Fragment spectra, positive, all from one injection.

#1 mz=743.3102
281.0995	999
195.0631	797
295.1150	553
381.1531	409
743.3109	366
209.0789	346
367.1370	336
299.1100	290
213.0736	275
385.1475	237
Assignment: Main product ions: 295.1150 C13H20NaO6+, 281.0995 C12H18NaO6+, 209.0789 C9H14NaO4+, 195.0631 C8H12NaO4+. Ion C33H52NaO17+, likely [M+Na]+ of C33H52O17; structure open. Eluted at 245 s.
Possible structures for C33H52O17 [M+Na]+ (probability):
COC(=O)CC(C)OC(=O)CC(C)OC(=O)CC(C)OC(=O)CC(C)OC(=O)CC(C)OC(=O)CC(C)OC(=O)CC(C)OC(=O)CC(C)O (in silico) (0.16)
none of these (0.84)

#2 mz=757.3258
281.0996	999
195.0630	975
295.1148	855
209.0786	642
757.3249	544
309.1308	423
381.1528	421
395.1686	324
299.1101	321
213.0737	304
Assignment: Assigned ions: 281.0996 C12H18NaO6+, 195.0630 C8H12NaO4+. Ion C34H54NaO17+, likely [M+Na]+ of C34H54O17; structure open. Class: Carboxylic acids and derivatives. Eluted at 254 s.

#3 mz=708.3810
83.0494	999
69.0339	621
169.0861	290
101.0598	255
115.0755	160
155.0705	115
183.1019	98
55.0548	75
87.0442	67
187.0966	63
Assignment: Assigned ions: 169.0861 C9H13O3+, 101.0598 C5H9O2+, 83.0494 C5H7O+, 69.0339 C4H5O+. Ion C33H58NO15+, likely [M+NH4]+ of C33H54O15; structure open. Eluted at 271 s.

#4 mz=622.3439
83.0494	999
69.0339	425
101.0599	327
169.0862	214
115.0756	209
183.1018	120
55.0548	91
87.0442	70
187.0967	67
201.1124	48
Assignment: Fragment formulas: 183.1018 C10H15O3+, 169.0862 C9H13O3+, 115.0756 C6H11O2+, 101.0599 C5H9O2+, 83.0494 C5H7O+, 69.0339 C4H5O+. Ion C29H52NO13+, likely [M+NH4]+ of C29H48O13; structure open. Eluted at 262 s.

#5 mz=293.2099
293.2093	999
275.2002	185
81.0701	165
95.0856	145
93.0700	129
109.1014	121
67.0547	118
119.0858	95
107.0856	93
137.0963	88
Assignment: Losses: H2O (water) to 275.2002. FA 18:2;O3, C18H32O5, [M+H-2H2O]+ (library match). Eluted at 264 s.

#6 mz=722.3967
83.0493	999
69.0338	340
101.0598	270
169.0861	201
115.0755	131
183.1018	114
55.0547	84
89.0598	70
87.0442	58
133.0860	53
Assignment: Ion C34H60NO15+, likely [M+NH4]+ of C34H56O15; structure open. Class: Carboxylic acids and derivatives. Eluted at 280 s.

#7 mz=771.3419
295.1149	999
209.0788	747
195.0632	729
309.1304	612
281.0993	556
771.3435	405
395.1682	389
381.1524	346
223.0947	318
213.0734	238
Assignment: Ion C35H56NaO17+, likely [M+Na]+ of C35H56O17; structure open. Eluted at 263 s.

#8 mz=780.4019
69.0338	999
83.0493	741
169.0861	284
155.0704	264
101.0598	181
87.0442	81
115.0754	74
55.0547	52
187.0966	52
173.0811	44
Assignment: Main product ions: 169.0861 C9H13O3+, 155.0704 C8H11O3+, 101.0598 C5H9O2+, 87.0442 C4H7O2+, 83.0493 C5H7O+, 69.0338 C4H5O+. Ion C36H62NO17+, likely [M+NH4]+ of C36H58O17; structure open. Class: Carboxylic acids and derivatives. Eluted at 270 s.

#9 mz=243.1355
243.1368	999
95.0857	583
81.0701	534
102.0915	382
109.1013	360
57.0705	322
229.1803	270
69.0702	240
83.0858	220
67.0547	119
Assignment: The ion is C14H20NaO2+. This ion alone may not settle the call. Eluted at 257 s.

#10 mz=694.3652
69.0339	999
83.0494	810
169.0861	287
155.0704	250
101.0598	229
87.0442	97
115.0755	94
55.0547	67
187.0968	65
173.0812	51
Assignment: Assigned ions: 169.0861 C9H13O3+, 155.0704 C8H11O3+, 101.0598 C5H9O2+, 87.0442 C4H7O2+, 83.0494 C5H7O+, 69.0339 C4H5O+. Ion C32H56NO15+, likely [M+NH4]+ of C32H52O15; structure open. Eluted at 262 s.

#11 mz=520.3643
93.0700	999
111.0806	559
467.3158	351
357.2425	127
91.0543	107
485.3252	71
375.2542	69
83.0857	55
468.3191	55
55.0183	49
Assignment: Main product ions: 467.3158 C30H43O4+, 111.0806 C7H11O+, 93.0700 C7H9+. Ion C30H50NO6+, likely [M+NH4]+ of C30H46O6; structure open. Eluted at 295 s.

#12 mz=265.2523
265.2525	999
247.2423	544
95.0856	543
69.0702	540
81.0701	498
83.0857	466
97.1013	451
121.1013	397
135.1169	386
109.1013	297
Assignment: The precursor loses H2O (water) to 247.2423. Lipid FA 18:1 (C18H34O2, [M+H-H2O]+), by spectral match. Eluted at 288 s.

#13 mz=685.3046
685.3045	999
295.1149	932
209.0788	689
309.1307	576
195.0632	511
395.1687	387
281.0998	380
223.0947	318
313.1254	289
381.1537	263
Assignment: Fragments: 295.1149 C13H20NaO6+, 209.0788 C9H14NaO4+. Ion C31H50NaO15+, likely [M+Na]+ of C31H50O15; structure open. Eluted at 253 s.

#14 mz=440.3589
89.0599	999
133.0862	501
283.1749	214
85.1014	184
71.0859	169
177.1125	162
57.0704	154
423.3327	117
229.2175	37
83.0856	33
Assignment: Assigned ions: 283.1749 C12H27O7+, 133.0862 C6H13O3+, 89.0599 C4H9O2+, 85.1014 C6H13+. Ion C22H50NO7+, likely [M+NH4]+ of C22H46O7; structure open. Eluted at 263 s.
Possible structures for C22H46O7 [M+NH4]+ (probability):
CCCCCCCCCCOCCOCCOCCOCCOCCOCCO (0.45)
CC(C)CCCCCCCOCCOCCOCCOCCOCCOCCO (0.06)
none of these (0.49)

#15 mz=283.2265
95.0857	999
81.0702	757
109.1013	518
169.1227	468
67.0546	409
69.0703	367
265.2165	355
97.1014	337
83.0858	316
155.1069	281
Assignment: Main product ions: 169.1227 C10H17O2+, 109.1013 C8H13+, 95.0857 C7H11+, 81.0702 C6H9+, 69.0703 C5H9+, 67.0546 C5H7+. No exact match. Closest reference: FA 16:1 ([M+H-H2O]+ 237.2213), shifted by +46.0055 (+CH2O2). Ion formula C17H31O3+. The link is tentative. Eluted at 265 s.

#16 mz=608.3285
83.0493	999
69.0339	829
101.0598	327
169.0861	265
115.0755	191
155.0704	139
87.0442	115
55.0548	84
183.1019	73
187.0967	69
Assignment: Assigned ions: 169.0861 C9H13O3+, 155.0704 C8H11O3+, 115.0755 C6H11O2+, 101.0598 C5H9O2+, 83.0493 C5H7O+, 69.0339 C4H5O+. Ion C28H50NO13+, likely [M+NH4]+ of C28H46O13; structure open. Eluted at 251 s.

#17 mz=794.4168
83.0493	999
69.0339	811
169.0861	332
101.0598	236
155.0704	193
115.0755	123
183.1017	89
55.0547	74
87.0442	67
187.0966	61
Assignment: Peaks explained: 169.0861 C9H13O3+, 101.0598 C5H9O2+, 83.0493 C5H7O+, 69.0339 C4H5O+. Ion C37H64NO17+, likely [M+NH4]+ of C37H60O17; structure open. Class: Carboxylic acids and derivatives. Eluted at 279 s.

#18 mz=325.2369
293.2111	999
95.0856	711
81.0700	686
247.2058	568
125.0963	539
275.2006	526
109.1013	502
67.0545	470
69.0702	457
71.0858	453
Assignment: Fragment formulas: 125.0963 C8H13O+, 109.1013 C8H13+, 95.0856 C7H11+, 81.0700 C6H9+. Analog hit: FA 18:3;O | [M+H]+ | delta +30.0106 | +CH2O. Ion C19H33O4+, neutral C19H32O4. The link is tentative. Eluted at 285 s.

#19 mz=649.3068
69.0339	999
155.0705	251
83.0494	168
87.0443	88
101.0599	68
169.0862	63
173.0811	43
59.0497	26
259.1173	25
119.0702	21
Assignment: The ion is C30H49O15+. This ion alone may not settle the call. Eluted at 243 s.

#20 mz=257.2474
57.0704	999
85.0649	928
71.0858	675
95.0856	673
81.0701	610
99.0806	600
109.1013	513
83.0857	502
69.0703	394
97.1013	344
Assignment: Fragments: 99.0806 C6H11O+, 95.0856 C7H11+, 85.0649 C5H9O+, 81.0701 C6H9+, 71.0858 C5H11+, 57.0704 C4H9+. Ion C16H33O2+, likely [M+H]+ of C16H32O2; structure open. Eluted at 275 s.

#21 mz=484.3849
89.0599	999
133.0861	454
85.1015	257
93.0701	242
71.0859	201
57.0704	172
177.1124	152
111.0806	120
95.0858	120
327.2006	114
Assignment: Main product ions: 133.0861 C6H13O3+, 89.0599 C4H9O2+. Ion C24H54NO8+, likely [M+NH4]+ of C24H50O8; structure open. Eluted at 264 s.
Possible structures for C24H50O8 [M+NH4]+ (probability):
CCCCCCCCCCOCCOCCOCCOCCOCCOCCOCCO (0.50)
none of these (0.50)

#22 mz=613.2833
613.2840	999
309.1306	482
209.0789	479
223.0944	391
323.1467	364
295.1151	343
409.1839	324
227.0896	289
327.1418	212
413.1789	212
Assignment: Main product ions: 323.1467 C15H24NaO6+, 309.1306 C14H22NaO6+, 295.1151 C13H20NaO6+, 227.0896 C9H16NaO5+, 223.0944 C10H16NaO4+, 209.0789 C9H14NaO4+. Ion C28H46NaO13+, likely [M+Na]+ of C28H46O13; structure open. Eluted at 253 s.

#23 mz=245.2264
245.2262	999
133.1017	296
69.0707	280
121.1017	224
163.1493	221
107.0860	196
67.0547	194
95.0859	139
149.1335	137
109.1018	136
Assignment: Fragments: 163.1493 C12H19+, 133.1017 C10H13+, 121.1017 C9H13+, 107.0860 C8H11+, 69.0707 C5H9+, 67.0547 C5H7+. The ion is C18H29+. Eluted at 268 s.

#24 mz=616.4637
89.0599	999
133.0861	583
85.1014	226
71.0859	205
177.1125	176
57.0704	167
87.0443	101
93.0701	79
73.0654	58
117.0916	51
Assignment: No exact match. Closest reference: Polidocanol, CCCCCCCCCCCCOCCOCCOCCOCCOCCOCCOCCOCCOCCO ([M+NH4]+ 600.4681), shifted by +15.9949 (+O). That gives C30H62O11 ([M+NH4]+). Probably an extra oxygen (hydroxylated or oxidized form); the site is not known. The link is tentative. Eluted at 261 s.

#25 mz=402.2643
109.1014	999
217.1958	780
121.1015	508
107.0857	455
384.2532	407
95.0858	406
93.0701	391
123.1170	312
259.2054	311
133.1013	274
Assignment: Fragment formulas: 217.1958 C16H25+, 109.1014 C8H13+. Ion C24H36NO4+, likely [M+H]+ of C24H35NO4; structure open. Eluted at 260 s.
Possible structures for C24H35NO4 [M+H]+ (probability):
CCCC=CC1C=CC2CC(C)CCC2C1(C)C(O)=C1C(=O)NC(C(C)O)C1=O (0.47)
CC=C(C)C1C(C)=CC2CC(C)CC(C)C2C1C(O)=C1C(=O)NC(C(C)O)C1=O (in silico) (0.03)
none of these (0.50)

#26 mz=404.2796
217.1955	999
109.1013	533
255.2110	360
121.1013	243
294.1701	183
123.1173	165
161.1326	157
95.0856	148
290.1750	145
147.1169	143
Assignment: Fragment formulas: 255.2110 C19H27+, 217.1955 C16H25+, 121.1013 C9H13+, 109.1013 C8H13+. Ion C24H38NO4+, likely [M+H]+ of C24H37NO4; structure open. Eluted at 269 s.

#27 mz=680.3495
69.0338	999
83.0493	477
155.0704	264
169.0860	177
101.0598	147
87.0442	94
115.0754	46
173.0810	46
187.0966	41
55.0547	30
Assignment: Peaks explained: 169.0860 C9H13O3+, 155.0704 C8H11O3+, 83.0493 C5H7O+, 69.0338 C4H5O+. Ion C31H54NO15+, likely [M+NH4]+ of C31H50O15; structure open. Eluted at 252 s.

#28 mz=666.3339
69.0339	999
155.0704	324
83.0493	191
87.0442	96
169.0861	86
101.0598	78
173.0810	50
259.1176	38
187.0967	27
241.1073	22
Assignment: Fragments: 169.0861 C9H13O3+, 155.0704 C8H11O3+, 101.0598 C5H9O2+, 87.0442 C4H7O2+, 83.0493 C5H7O+, 69.0339 C4H5O+. Ion C30H52NO15+, likely [M+NH4]+ of C30H48O15; structure open. Class: Carboxylic acids and derivatives. Eluted at 242 s.

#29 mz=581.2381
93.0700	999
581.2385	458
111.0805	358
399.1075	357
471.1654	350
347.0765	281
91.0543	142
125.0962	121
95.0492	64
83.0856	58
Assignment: Main product ions: 399.1075 C21H19O8+, 111.0805 C7H11O+, 93.0700 C7H9+. Tentative composition C32H37O10+. Eluted at 273 s.

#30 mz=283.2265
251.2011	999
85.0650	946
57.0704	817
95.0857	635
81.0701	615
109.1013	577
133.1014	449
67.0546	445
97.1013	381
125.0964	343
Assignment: Main product ions: 95.0857 C7H11+, 85.0650 C5H9O+, 57.0704 C4H9+. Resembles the [M+H-H2O]+ spectrum of FA 18:1;O2 (m/z 297.2424); the precursor differs by -CH2. Ion formula C17H31O3+. The scaffold is a hypothesis. Eluted at 243 s.

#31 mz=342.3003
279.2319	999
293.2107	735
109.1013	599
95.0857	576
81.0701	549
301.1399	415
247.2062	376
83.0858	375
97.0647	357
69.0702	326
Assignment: Fragment formulas: 279.2319 C18H31O2+, 247.2062 C17H27O+, 109.1013 C8H13+, 95.0857 C7H11+, 83.0858 C6H11+, 81.0701 C6H9+. Ion C20H40NO3+, likely [M+NH4]+ of C20H36O3; structure open. Eluted at 281 s.

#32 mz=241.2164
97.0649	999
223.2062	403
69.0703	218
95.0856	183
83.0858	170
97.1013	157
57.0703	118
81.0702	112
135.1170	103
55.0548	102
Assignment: Fragment formulas: 223.2062 C15H27O+, 97.0649 C6H9O+, 95.0856 C7H11+, 69.0703 C5H9+. Ion C15H29O2+, likely [M+H]+ of C15H28O2; structure open. Eluted at 267 s.

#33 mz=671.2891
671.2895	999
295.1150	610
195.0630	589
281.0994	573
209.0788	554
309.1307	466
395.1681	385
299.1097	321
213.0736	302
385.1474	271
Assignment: Peaks explained: 295.1150 C13H20NaO6+, 281.0994 C12H18NaO6+, 195.0630 C8H12NaO4+. Ion C30H48NaO15+, likely [M+Na]+ of C30H48O15; structure open. Eluted at 244 s.

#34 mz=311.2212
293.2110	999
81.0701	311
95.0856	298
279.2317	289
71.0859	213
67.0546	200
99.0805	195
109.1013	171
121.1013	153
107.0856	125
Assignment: Fragment formulas: 293.2110 C18H29O3+, 95.0856 C7H11+, 81.0701 C6H9+, 71.0859 C5H11+. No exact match. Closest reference: FA 18:1;O2 ([M+H-H2O]+ 297.2424), shifted by +13.9793 (+O -H2). That gives C18H31O4+. Probably CH2 oxidized to a carbonyl; the site is not known. The formula is firmer than the structure. Eluted at 251 s.

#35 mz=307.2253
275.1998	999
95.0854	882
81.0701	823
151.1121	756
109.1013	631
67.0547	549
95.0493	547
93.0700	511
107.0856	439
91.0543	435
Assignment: No annotation. Eluted at 284 s.

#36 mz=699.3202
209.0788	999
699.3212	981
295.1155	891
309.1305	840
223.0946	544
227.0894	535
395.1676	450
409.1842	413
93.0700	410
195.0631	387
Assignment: Ion C32H52NaO15+, likely [M+Na]+ of C32H52O15; structure open. Eluted at 263 s.

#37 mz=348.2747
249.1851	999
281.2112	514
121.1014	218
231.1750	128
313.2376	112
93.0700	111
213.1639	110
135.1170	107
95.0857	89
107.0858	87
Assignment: Fragments: 281.2112 C17H29O3+, 249.1851 C16H25O2+. Ion C18H38NO5+, likely [M+NH4]+ of C18H34O5; structure open. Class: Fatty Acyls. Eluted at 253 s.
Possible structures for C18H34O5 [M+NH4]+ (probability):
COC(=O)CCCCCCCC(O)CCCCCCC(=O)OC (in silico) (0.11)
COC(=O)CCCCCCCCC(O)CCCCCC(=O)OC (in silico) (0.03)
none of these (0.86)

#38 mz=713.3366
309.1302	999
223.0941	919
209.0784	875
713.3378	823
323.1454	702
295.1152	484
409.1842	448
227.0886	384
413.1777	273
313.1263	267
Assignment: Ion C33H54NaO15+, likely [M+Na]+ of C33H54O15; structure open. This ion alone may not settle the call. Eluted at 271 s.

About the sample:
Source given for the study: environmental samples
MS platform: Q Exactive
Preparation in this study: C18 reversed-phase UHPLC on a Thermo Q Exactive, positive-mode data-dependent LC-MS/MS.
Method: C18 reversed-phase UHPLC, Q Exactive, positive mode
Data set: EMP 500 Metabolomics
